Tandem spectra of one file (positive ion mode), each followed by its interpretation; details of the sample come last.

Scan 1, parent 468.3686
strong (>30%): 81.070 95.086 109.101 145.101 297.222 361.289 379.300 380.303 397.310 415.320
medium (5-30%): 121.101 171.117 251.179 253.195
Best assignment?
Likely formula C27H46O5 ([M+NH4]+, ion C27H50NO5+). Likely class: Steroids and steroid derivatives. tR 4.1 min.
Peak assignments: m/z 415.320 C27H43O3+; m/z 397.310 C27H41O2+; m/z 379.300 C27H39O+; m/z 253.195 C19H25+; m/z 251.179 C19H23+; m/z 171.117 C13H15+; m/z 145.101 C11H13+; m/z 121.101 C9H13+; m/z 109.101 C8H13+; m/z 95.086 C7H11+; m/z 81.070 C6H9+

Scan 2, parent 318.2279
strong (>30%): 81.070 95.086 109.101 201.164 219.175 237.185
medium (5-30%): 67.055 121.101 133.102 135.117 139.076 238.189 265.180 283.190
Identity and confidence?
Likely formula C16H28O5 ([M+NH4]+, ion C16H32NO5+). tR 4.1 min.
Peak assignments: m/z 283.190 C16H27O4+; m/z 265.180 C16H25O3+; m/z 237.185 C15H25O2+; m/z 219.175 C15H23O+; m/z 201.164 C15H21+; m/z 139.076 C8H11O2+; m/z 135.117 C10H15+; m/z 133.102 C10H13+; m/z 121.101 C9H13+; m/z 109.101 C8H13+; m/z 95.086 C7H11+; m/z 81.070 C6H9+; m/z 67.055 C5H7+

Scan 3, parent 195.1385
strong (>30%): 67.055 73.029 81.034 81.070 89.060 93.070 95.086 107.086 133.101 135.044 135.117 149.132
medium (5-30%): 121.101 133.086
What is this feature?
Ion formula C12H19O2+; adduct and structure open. tR 4.1 min.
Peak assignments: m/z 149.132 C11H17+; m/z 135.117 C10H15+; m/z 133.101 C10H13+; m/z 121.101 C9H13+; m/z 107.086 C8H11+; m/z 95.086 C7H11+; m/z 93.070 C7H9+; m/z 81.070 C6H9+; m/z 81.034 C5H5O+; m/z 73.029 C3H5O2+; m/z 67.055 C5H7+

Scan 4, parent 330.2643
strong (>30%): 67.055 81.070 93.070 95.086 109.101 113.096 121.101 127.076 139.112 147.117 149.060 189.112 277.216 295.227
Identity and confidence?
Ion formula C18H36NO4+; adduct and structure open. tR 4.1 min.
Peak assignments: m/z 295.227 C18H31O3+; m/z 277.216 C18H29O2+; m/z 189.112 C9H17O4+; m/z 149.060 C9H9O2+; m/z 147.117 C11H15+; m/z 139.112 C9H15O+; m/z 127.076 C7H11O2+; m/z 121.101 C9H13+; m/z 113.096 C7H13O+; m/z 109.101 C8H13+; m/z 95.086 C7H11+; m/z 93.070 C7H9+; m/z 81.070 C6H9+; m/z 67.055 C5H7+

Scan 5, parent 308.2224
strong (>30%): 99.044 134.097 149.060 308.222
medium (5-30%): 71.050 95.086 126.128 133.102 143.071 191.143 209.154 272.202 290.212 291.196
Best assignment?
Ion formula C18H30NO3+; adduct and structure open. tR 4.1 min.
Peak assignments: m/z 308.222 precursor; m/z 291.196 C18H27O3+; m/z 290.212 C18H28NO2+; m/z 272.202 C18H26NO+; m/z 209.154 C13H21O2+; m/z 191.143 C13H19O+; m/z 149.060 C9H9O2+; m/z 143.071 C7H11O3+; m/z 134.097 C9H12N+; m/z 133.102 C10H13+; m/z 126.128 C8H16N+; m/z 99.044 C5H7O2+; m/z 95.086 C7H11+; m/z 71.050 C4H7O+

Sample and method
Species: Homo sapiens
Mass spectrometer: Q Exactive
Study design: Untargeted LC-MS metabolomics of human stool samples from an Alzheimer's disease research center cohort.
Material: stool
Dataset: U19 Stanford ADRC Samples
Accession: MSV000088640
